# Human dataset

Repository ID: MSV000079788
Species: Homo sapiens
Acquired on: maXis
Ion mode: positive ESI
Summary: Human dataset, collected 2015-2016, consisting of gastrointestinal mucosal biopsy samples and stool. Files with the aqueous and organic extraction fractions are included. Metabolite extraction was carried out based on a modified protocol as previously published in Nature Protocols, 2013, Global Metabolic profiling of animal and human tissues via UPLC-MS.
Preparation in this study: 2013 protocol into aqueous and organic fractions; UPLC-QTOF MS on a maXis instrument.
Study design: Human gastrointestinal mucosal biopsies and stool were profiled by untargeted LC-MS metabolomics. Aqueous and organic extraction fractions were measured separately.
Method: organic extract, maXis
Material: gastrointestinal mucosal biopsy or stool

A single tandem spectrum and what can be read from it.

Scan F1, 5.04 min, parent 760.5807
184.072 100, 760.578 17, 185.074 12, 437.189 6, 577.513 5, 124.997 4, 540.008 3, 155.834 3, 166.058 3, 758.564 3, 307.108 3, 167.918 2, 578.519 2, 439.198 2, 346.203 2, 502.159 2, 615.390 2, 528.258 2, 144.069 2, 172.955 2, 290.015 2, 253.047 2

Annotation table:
F1 (760.5807): Lipid: PC 34:1 (C42H82NO8P, [M+H]+).
